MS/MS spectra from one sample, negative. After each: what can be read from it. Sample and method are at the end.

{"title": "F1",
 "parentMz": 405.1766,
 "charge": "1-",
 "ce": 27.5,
 "peaks": [[57.0344, 2], [59.0138, 30, "C2H3O2-"], [69.9123, 3], [139.1131, 28, "C9H15O-"], [179.0566, 2], [181.1237, 12, "C11H17O2-"], [183.1029, 38, "C10H15O3-"], [184.1063, 2], [199.1344, 8, "C11H19O3-"], [225.1132, 11, "C12H17O4-"], [243.1237, 53, "C12H19O5-"], [244.1269, 4], [387.1649, 2], [405.1766, 100, "C18H29O10- (precursor)"]]}
Annotation: The ion is C18H29O10-.

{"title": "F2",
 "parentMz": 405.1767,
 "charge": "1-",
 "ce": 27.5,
 "peaks": [[57.0343, 2, "C3H5O-"], [59.0138, 48, "C2H3O2-"], [61.9883, 9], [71.0138, 2, "C3H3O2-"], [73.0295, 4, "C3H5O2-"], [87.0088, 2, "C3H3O3-"], [101.0245, 2, "C4H5O3-"], [139.1132, 31, "C9H15O-"], [169.0873, 3, "C9H13O3-"], [181.1236, 18, "C11H17O2-"], [183.1028, 39, "C10H15O3-"], [184.1060, 2], [199.1341, 8, "C11H19O3-"], [225.1133, 15, "C12H17O4-"], [243.1237, 48, "C12H19O5-"], [244.1266, 3], [387.1662, 2, "C18H27O9-"], [405.1762, 100, "C18H29O10- (precursor)"]]}
Annotation: The ion is C18H29O10-.

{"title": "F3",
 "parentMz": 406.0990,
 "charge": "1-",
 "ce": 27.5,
 "peaks": [[59.0138, 5, "C2H3O2-"], [61.9883, 100], [181.0508, 6, "C9H9O4-"], [185.0221, 4], [343.1034, 4]]}
Annotation: Precursor ion composition C15H20NO12-; no structure assigned.

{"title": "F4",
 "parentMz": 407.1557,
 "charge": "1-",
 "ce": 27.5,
 "peaks": [[59.0138, 73, "C2H3O2-"], [61.9883, 51], [69.0347, 9, "C4H5O-"], [71.0138, 100, "C3H3O2-"], [73.0294, 24, "C3H5O2-"], [85.0296, 22, "C4H5O2-"], [89.0245, 90, "C3H5O3-"], [97.0296, 13, "C5H5O2-"], [99.0089, 34, "C4H3O3-"], [101.0245, 32, "C4H5O3-"], [113.0246, 14, "C5H5O3-"], [125.0246, 29, "C6H5O3-"], [131.0352, 11, "C5H7O4-"], [149.0457, 15, "C5H9O5-"], [191.0562, 11, "C7H11O6-"], [233.0665, 31, "C9H13O7-"], [349.1140, 27, "C14H21O10-"], [407.1543, 10, "C17H27O11- (precursor)"]]}
Annotation: The ion is C17H27O11-.

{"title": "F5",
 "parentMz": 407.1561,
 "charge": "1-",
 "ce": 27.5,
 "peaks": [[57.0345, 81, "C3H5O-"], [59.0138, 100, "C2H3O2-"], [61.9883, 21], [71.0139, 20, "C3H3O2-"], [73.0295, 7, "C3H5O2-"], [83.0139, 4], [85.0297, 8, "C4H5O2-"], [89.0246, 6, "C3H5O3-"], [99.0453, 77, "C5H7O2-"], [101.0245, 28, "C4H5O3-"], [101.0611, 8, "C5H9O2-"], [113.0247, 10, "C5H5O3-"], [125.0247, 24, "C6H5O3-"], [161.0457, 9, "C6H9O5-"], [185.0220, 8], [263.1134, 14, "C11H19O7-"], [305.1244, 8, "C13H21O8-"], [407.1534, 8, "C17H27O11- (precursor)"]]}
Annotation: The ion is C17H27O11-.

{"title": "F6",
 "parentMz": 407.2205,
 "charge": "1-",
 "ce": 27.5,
 "peaks": [[78.9591, 100, "O3P-"], [96.9697, 9, "H2O4P-"], [152.9960, 96, "C3H6O5P-"], [171.0065, 74, "C3H8O6P-"], [407.2208, 4, "C19H36O7P- (precursor)"]]}
Annotation: Lipid LPA 16:1 (C19H37O7P, [M-H]-); chains and positions are not fixed.

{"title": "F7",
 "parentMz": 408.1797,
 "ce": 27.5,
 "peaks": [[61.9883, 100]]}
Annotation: Not annotated.

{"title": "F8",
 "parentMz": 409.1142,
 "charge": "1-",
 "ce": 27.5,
 "peaks": [[55.0188, 10, "C3H3O-"], [57.0345, 7, "C3H5O-"], [59.0138, 19, "C2H3O2-"], [71.0139, 100, "C3H3O2-"], [73.0295, 35, "C3H5O2-"], [83.0139, 12, "C4H3O2-"], [85.0296, 49, "C4H5O2-"], [95.0140, 9, "C5H3O2-"], [99.0089, 14, "C4H3O3-"], [101.0246, 52, "C4H5O3-"], [113.0247, 43, "C5H5O3-"], [147.0454, 11, "C9H7O2-"], [159.0303, 7, "C6H7O5-"], [161.0457, 19, "C6H9O5-"], [173.0609, 27, "C11H9O2-"], [187.0402, 14, "C11H7O3-"], [203.0715, 72, "C12H11O3-"], [409.1140, 9, "C19H21O10- (precursor)"]]}
Annotation: Ion C19H21O10-, likely [M-H]- of C19H22O10; structure open.

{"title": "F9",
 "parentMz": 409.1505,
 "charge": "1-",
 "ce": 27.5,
 "peaks": [[59.0138, 4], [71.0138, 3], [121.0297, 100, "C7H5O2-"], [122.0331, 4], [134.0376, 4], [293.1038, 3]]}
Annotation: The ion is C20H25O9-.

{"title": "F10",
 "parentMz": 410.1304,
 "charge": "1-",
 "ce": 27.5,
 "peaks": [[59.0138, 31, "C2H3O2-"], [61.9883, 100], [71.0139, 4], [73.0295, 4], [101.0244, 4, "C4H5O3-"]]}
Annotation: Formula only (level 4): ion C15H24NO12-; adduct uncertain.

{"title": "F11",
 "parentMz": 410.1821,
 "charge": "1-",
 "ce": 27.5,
 "peaks": [[57.0345, 48, "C3H5O-"], [61.9883, 10], [121.0297, 35, "C7H5O2-"], [126.0926, 7, "C7H12NO-"], [179.0715, 6, "C10H11O3-"], [248.1292, 100, "C14H18NO3-"], [249.1327, 8], [410.1818, 5, "C20H28NO8- (precursor)"]]}
Annotation: Best ion formula, uncertain: C20H28NO8-.

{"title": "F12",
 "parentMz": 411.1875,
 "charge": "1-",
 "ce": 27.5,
 "peaks": [[55.0188, 4, "C3H3O-"], [59.0138, 26, "C2H3O2-"], [61.9883, 6], [71.0139, 48, "C3H3O2-"], [73.0295, 23, "C3H5O2-"], [83.0139, 10, "C4H3O2-"], [85.0296, 25, "C4H5O2-"], [87.0089, 5, "C3H3O3-"], [89.0245, 12, "C3H5O3-"], [99.0089, 10, "C4H3O3-"], [101.0246, 47, "C4H5O3-"], [113.0247, 19, "C5H5O3-"], [125.0245, 4, "C6H5O3-"], [159.0302, 5, "C6H7O5-"], [161.0458, 17, "C6H9O5-"], [279.1448, 62, "C12H23O7-"], [280.1486, 4], [411.1873, 100, "C17H31O11- (precursor)"]]}
Annotation: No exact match. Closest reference: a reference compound, CCCOC1OC(CO)C(O)C(O)C1OC1OCC(O)C(O)C1O ([M-H]- 353.1453), shifted by +58.0419 (+C3H6O). Ion C17H31O11-, neutral C17H32O11. Treat the relationship as a lead only.

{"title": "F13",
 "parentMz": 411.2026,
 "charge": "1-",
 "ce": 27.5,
 "peaks": [[59.0138, 100, "C2H3O2-"], [61.9883, 9], [71.0138, 22, "C3H3O2-"], [73.0295, 22, "C3H5O2-"], [83.0139, 6, "C4H3O2-"], [85.0295, 4, "C4H5O2-"], [89.0245, 8, "C3H5O3-"], [96.9602, 24], [101.0246, 20, "C4H5O3-"], [113.0246, 9, "C5H5O3-"], [137.0974, 8, "C9H13O-"], [161.0458, 4], [189.0922, 9, "C12H13O2-"]]}
Annotation: Ion C21H31O8-, likely [M-H]- of C21H32O8; structure open.
Chance of each structure for C21H32O8 [M-H]-: CC(=O)OCC1OC(OC(C)C=CC2C(C)=CC(=O)CC2(C)C)C(O)C(O)C1O, p=29% | CC(=O)OC1C(OC(C)C=CC2C(C)=CC(=O)CC2(C)C)OC(CO)C(O)C1O (in silico), p=3% | not listed, p=68%

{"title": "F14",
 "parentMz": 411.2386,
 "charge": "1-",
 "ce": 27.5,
 "peaks": [[59.0138, 29, "C2H3O2-"], [61.9883, 8], [71.0138, 34, "C3H3O2-"], [73.0295, 13, "C3H5O2-"], [75.0087, 6, "C2H3O3-"], [85.0296, 9, "C4H5O2-"], [89.0245, 8, "C3H5O3-"], [101.0246, 10, "C4H5O3-"], [113.0246, 21, "C5H5O3-"], [131.0828, 7], [245.1904, 9], [249.1858, 100, "C16H25O2-"], [250.1897, 10], [263.2015, 24], [273.1858, 7], [291.1961, 21], [303.1968, 7], [321.2073, 5]]}
Annotation: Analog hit: 2-[4-(3-hydroxybutyl)phenoxy]-6-(hydroxymethyl)oxane-3,4,5-triol | CC(O)CCc1ccc(OC2OC(CO)C(O)C(O)C2O)cc1 | [M-H]- | delta +84.0939 | +C6H12. Likely C22H36O7, observed as [M-H]-. The scaffold is a hypothesis. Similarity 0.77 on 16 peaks.

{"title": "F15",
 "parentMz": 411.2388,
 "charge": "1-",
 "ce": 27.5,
 "peaks": [[59.0138, 25, "C2H3O2-"], [71.0138, 33, "C3H3O2-"], [73.0295, 11, "C3H5O2-"], [75.0088, 6, "C2H3O3-"], [85.0295, 9, "C4H5O2-"], [89.0245, 9, "C3H5O3-"], [101.0245, 10, "C4H5O3-"], [113.0247, 23, "C5H5O3-"], [131.0829, 11], [245.1910, 11], [249.1859, 100, "C16H25O2-"], [250.1896, 9], [263.2014, 21], [273.1862, 7], [291.1964, 23], [303.1960, 8], [321.2076, 4]]}
Annotation: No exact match. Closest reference: 2-[4-(3-hydroxybutyl)phenoxy]-6-(hydroxymethyl)oxane-3,4,5-triol, CC(O)CCc1ccc(OC2OC(CO)C(O)C(O)C2O)cc1 ([M-H]- 327.1449), shifted by +84.0939 (+C6H12). Formula C22H36O7, [M-H]-. The scaffold is a hypothesis. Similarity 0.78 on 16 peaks.

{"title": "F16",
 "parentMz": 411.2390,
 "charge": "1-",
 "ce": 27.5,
 "peaks": [[59.0138, 100, "C2H3O2-"], [124.9881, 3], [142.9989, 5, "C5H3O5-"], [154.9989, 15], [173.0092, 18, "C6H5O6-"], [337.2025, 5, "C19H29O5-"], [381.2278, 6, "C21H33O6-"], [411.2386, 30, "C22H35O7- (precursor)"]]}
Annotation: The ion is C22H35O7-.

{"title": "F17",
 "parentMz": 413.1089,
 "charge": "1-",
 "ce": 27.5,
 "peaks": [[81.0346, 12, "C5H5O-"], [95.0504, 6, "C6H7O-"], [97.0295, 4], [99.0452, 10, "C5H7O2-"], [123.0453, 5, "C7H7O2-"], [125.0246, 40, "C6H5O3-"], [137.0245, 8, "C7H5O3-"], [139.0403, 4], [167.0351, 100, "C8H7O4-"], [168.0384, 4], [197.0456, 27, "C9H9O5-"], [251.0560, 28, "C12H11O6-"], [281.0666, 8, "C13H13O7-"], [329.0876, 4], [413.1102, 9, "C18H21O11- (precursor)"]]}
Annotation: Ion C18H21O11-, likely [M-H]- of C18H22O11; structure open.

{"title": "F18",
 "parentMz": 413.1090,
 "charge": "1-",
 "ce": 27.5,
 "peaks": [[59.0138, 11, "C2H3O2-"], [61.9883, 9], [81.0346, 15, "C5H5O-"], [87.0089, 19, "C3H3O3-"], [95.0504, 9, "C6H7O-"], [99.0453, 12, "C5H7O2-"], [123.0454, 16, "C7H7O2-"], [125.0246, 12, "C6H5O3-"], [139.0404, 6, "C7H7O3-"], [167.0351, 100, "C8H7O4-"], [176.0117, 6], [179.0352, 9, "C9H7O4-"], [191.0352, 15, "C10H7O4-"], [209.0455, 17, "C10H9O5-"], [251.0560, 27, "C12H11O6-"], [269.0664, 10, "C12H13O7-"], [329.0873, 8, "C14H17O9-"], [413.1090, 25, "C18H21O11- (precursor)"]]}
Annotation: Ion C18H21O11-, likely [M-H]- of C18H22O11; structure open.

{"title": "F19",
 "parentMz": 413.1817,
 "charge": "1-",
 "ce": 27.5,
 "peaks": [[59.0138, 37, "C2H3O2-"], [61.9882, 3], [71.0139, 10, "C3H3O2-"], [80.0269, 4], [85.0296, 3], [89.0245, 11, "C3H5O3-"], [96.9602, 8], [101.0247, 7, "C4H5O3-"], [113.0247, 6, "C5H5O3-"], [161.0456, 4, "C6H9O5-"], [189.1286, 12, "C13H17O-"], [207.1393, 6, "C13H19O2-"], [209.1187, 5, "C12H17O3-"], [231.1391, 4, "C15H19O2-"], [233.1188, 3], [251.1288, 100, "C14H19O4-"], [252.1326, 7]]}
Annotation: Ion C20H29O9-, likely [M-H]- of C20H30O9; structure open.

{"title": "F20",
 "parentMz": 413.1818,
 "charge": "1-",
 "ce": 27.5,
 "peaks": [[59.0138, 6, "C2H3O2-"], [71.0138, 4, "C3H3O2-"], [80.0269, 17, "C5H4O-•"], [85.0296, 5, "C4H5O2-"], [87.0088, 18, "C3H3O3-"], [99.0090, 3], [99.0453, 7, "C5H7O2-"], [117.0196, 5, "C4H5O4-"], [121.0661, 6, "C8H9O-"], [125.0246, 3], [161.0457, 14, "C6H9O5-"], [179.0562, 31, "C6H11O6-"], [189.1286, 47, "C13H17O-"], [207.1391, 17, "C13H19O2-"], [233.1182, 9, "C14H17O3-"], [251.1287, 100, "C14H19O4-"], [252.1320, 8], [413.1818, 58, "C20H29O9- (precursor)"]]}
Annotation: Ion C20H29O9-, likely [M-H]- of C20H30O9; structure open.

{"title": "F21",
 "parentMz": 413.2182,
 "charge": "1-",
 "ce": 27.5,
 "peaks": [[59.0138, 100, "C2H3O2-"], [71.0139, 9, "C3H3O2-"], [85.0296, 4], [96.9602, 36], [101.0245, 5, "C4H5O3-"], [113.0246, 4], [137.0973, 4, "C9H13O-"], [139.1129, 4, "C9H15O-"], [161.0458, 5, "C6H9O5-"], [209.1548, 9, "C13H21O2-"], [251.1288, 3], [371.2074, 4, "C19H31O7-"]]}
Annotation: Ion C21H33O8-, likely [M-H]- of C21H34O8; structure open.
Chance of each structure for C21H34O8 [M-H]-: CC(=O)OC1C(OC(C)CCC2C(C)=CC(=O)CC2(C)C)OC(CO)C(O)C1O (in silico), p=10% | not listed, p=90%

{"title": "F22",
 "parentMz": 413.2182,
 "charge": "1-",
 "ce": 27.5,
 "peaks": [[59.0138, 100, "C2H3O2-"], [71.0139, 10, "C3H3O2-"], [85.0296, 5, "C4H5O2-"], [101.0246, 7, "C4H5O3-"], [113.0247, 4], [161.0458, 4], [371.2076, 13, "C19H31O7-"]]}
Annotation: Ion C21H33O8-, likely [M-H]- of C21H34O8; structure open.
Chance of each structure for C21H34O8 [M-H]-: CC(=O)OC1C(OC(C)CCC2C(C)=CC(=O)CC2(C)C)OC(CO)C(O)C1O (in silico), p=10% | not listed, p=90%

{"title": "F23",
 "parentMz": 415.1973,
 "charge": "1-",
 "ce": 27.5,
 "peaks": [[59.0138, 100, "C2H3O2-"], [71.0138, 4]]}
Annotation: The ion is C20H31O9-.

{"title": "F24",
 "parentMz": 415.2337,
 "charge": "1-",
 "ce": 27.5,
 "peaks": [[59.0138, 28, "C2H3O2-"], [71.0138, 20, "C3H3O2-"], [72.9931, 28, "C2HO3-"], [75.0088, 17, "C2H3O3-"], [89.0246, 22, "C3H5O3-"], [99.0088, 14, "C4H3O3-"], [112.9881, 11, "C4HO4-"], [117.0195, 21, "C4H5O4-"], [135.0305, 13, "C4H7O5-"], [142.9987, 100, "C5H3O5-"], [173.0092, 25, "C6H5O6-"], [174.0170, 29, "C6H6O6-•"], [209.1909, 15, "C14H25O-"], [251.2014, 13, "C16H27O2-"], [261.1851, 10], [265.1805, 15, "C16H25O3-"], [279.1963, 27, "C17H27O3-"], [337.2019, 27, "C19H29O5-"]]}
Annotation: Ion C21H35O8-, likely [M-H]- of C21H36O8; structure open.

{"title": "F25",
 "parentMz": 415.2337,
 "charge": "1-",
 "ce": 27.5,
 "peaks": [[59.0138, 28, "C2H3O2-"], [71.0138, 20, "C3H3O2-"], [72.9931, 28, "C2HO3-"], [75.0088, 17, "C2H3O3-"], [89.0246, 22, "C3H5O3-"], [99.0088, 14, "C4H3O3-"], [112.9881, 11, "C4HO4-"], [117.0195, 21, "C4H5O4-"], [135.0305, 13, "C4H7O5-"], [142.9987, 100, "C5H3O5-"], [173.0092, 25, "C6H5O6-"], [174.0170, 29, "C6H6O6-•"], [209.1909, 15, "C14H25O-"], [251.2014, 13, "C16H27O2-"], [261.1851, 10], [265.1805, 15, "C16H25O3-"], [279.1963, 27, "C17H27O3-"], [337.2019, 27, "C19H29O5-"]]}
Annotation: Ion C21H35O8-, likely [M-H]- of C21H36O8; structure open.

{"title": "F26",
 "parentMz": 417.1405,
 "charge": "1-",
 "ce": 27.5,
 "peaks": [[59.0138, 17, "C2H3O2-"], [61.9883, 14], [121.0297, 100, "C7H5O2-"], [122.0331, 3]]}
Annotation: The ion is C18H25O11-.

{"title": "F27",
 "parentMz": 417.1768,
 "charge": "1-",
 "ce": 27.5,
 "peaks": [[59.0138, 100, "C2H3O2-"], [61.9883, 55], [71.0138, 27, "C3H3O2-"], [73.0295, 5, "C3H5O2-"], [85.0296, 8, "C4H5O2-"], [89.0245, 26, "C3H5O3-"], [101.0245, 18, "C4H5O3-"], [113.0247, 12, "C5H5O3-"], [119.0352, 11, "C4H7O4-"], [143.0350, 3], [161.0457, 22, "C6H9O5-"], [177.0924, 6, "C11H13O2-"], [179.0563, 9, "C6H11O6-"], [193.0506, 7, "C10H9O4-"], [355.1026, 7, "C16H19O9-"], [357.1553, 30, "C17H25O8-"], [417.1751, 3, "C19H29O10- (precursor)"]]}
Annotation: The ion is C19H29O10-.

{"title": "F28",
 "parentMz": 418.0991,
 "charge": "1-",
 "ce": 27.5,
 "peaks": [[61.9883, 100], [193.0507, 13, "C10H9O4-"], [355.1033, 11]]}
Annotation: Level 4: C16H20NO12-.

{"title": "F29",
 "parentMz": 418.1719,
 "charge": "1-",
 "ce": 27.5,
 "peaks": [[59.0138, 21, "C2H3O2-"], [61.9883, 100], [197.1549, 8, "C12H21O2-"]]}
Annotation: Formula only (level 4): ion C18H28NO10-; adduct uncertain.

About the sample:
Study organism: Coriandrum sativum
Mass spectrometer: Q Exactive
Project: Reference metabolome of Coriandrum sativum, several tissues, redundant spectra removed
